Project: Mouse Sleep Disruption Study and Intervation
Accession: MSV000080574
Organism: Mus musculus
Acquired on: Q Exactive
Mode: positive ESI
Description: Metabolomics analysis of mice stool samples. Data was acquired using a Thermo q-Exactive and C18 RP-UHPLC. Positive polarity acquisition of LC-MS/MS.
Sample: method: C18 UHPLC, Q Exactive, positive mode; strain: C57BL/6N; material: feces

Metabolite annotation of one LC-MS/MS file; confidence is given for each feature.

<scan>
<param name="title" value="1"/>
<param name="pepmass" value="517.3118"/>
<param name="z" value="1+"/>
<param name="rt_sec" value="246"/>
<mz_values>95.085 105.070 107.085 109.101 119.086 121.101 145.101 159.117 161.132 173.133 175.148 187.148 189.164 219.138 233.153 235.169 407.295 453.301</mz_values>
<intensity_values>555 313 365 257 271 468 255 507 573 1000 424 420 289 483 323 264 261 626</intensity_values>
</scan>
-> Likely formula C30H44O7 ([M+H]+, ion C30H45O7+). (p = 0.96)

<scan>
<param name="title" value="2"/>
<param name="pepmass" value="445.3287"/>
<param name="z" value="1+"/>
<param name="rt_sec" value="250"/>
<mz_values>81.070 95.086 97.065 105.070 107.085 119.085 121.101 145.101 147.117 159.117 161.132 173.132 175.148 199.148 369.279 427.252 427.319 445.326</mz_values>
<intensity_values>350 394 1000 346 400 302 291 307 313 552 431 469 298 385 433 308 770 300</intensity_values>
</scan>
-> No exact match. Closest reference: 9-acetyl-17-hydroxy-10,14-dimethyl-20-oxahexacyclo[11.9.0.0<2,10>.0<4,9>.0<14, 19>.0<19,21>]docosane, CC(=O)C12CCCCC1CC1C3CC4OC45CC(O)CCC5(C)C3CCC12C ([M+H]+ 387.2894), shifted by +58.0419 (+C3H6O). (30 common, 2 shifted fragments) So [M+H]+ of C28H44O4. The formula is firmer than the structure.

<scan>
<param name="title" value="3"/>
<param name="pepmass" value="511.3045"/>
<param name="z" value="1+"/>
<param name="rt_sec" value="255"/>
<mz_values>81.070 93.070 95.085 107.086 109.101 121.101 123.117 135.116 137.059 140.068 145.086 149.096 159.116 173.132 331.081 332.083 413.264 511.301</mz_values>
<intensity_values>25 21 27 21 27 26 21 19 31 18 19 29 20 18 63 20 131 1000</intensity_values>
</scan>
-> Likely formula C29H44O6 ([M+Na]+, ion C29H44NaO6+). (p = 0.94).
Chance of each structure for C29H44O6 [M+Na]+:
  CC(C)C1=CC(=O)OC1C(O)C(C)C1CCC2C3CC(=O)C4CC(O)C(O)CC4(C)C3CCC12C: 0.21
  Trametin B, CC(=CCC(C(=O)O)C1CC(O)C2(C)C3=C(CCC12C)C1(C)CCC(O)C(C)(C)C1CC3)C(=O)O: 0.04
  something else: 0.75

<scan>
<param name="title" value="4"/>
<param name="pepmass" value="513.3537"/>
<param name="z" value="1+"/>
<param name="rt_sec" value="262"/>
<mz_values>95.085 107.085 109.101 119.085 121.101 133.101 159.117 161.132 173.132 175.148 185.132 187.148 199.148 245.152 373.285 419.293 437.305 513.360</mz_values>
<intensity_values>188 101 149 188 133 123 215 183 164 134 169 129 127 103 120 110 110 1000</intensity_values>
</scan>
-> Composition C32H49O5+; not identified further. Likely class: Prenol lipids. (p = 1.00)

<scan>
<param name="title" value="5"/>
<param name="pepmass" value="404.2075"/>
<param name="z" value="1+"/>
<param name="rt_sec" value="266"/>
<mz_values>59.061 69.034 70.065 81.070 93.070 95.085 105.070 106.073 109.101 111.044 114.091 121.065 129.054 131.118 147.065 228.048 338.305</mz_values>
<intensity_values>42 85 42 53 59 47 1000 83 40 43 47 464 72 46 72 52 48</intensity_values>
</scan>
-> Likely formula C22H26O6 ([M+NH4]+, ion C22H30NO6+). (p = 0.94).
Chance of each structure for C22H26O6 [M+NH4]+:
  Cc1ccc(C2OC3COC(c4ccc(C)cc4)OC3C(C(O)CO)O2)cc1: 0.47
  Cc1ccc(C2OCC(C(O)C(O)C3COC(c4ccc(C)cc4)O3)O2)cc1: 0.09
  Cc1ccccc1C1OC2COC(c3ccccc3C)OC2C(C(O)CO)O1: 0.04
  Cc1ccc(C2OCC(C3OC(c4ccc(C)cc4)OC3C(O)CO)O2)cc1: 0.03
  something else: 0.37

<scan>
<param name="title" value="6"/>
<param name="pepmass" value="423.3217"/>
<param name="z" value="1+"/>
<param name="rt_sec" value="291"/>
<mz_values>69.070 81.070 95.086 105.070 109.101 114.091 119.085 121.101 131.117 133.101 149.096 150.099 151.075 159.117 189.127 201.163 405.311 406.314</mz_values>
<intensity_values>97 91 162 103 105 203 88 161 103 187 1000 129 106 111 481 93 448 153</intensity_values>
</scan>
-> Composition C24H43N2O4+; not identified further. (p = 0.92)
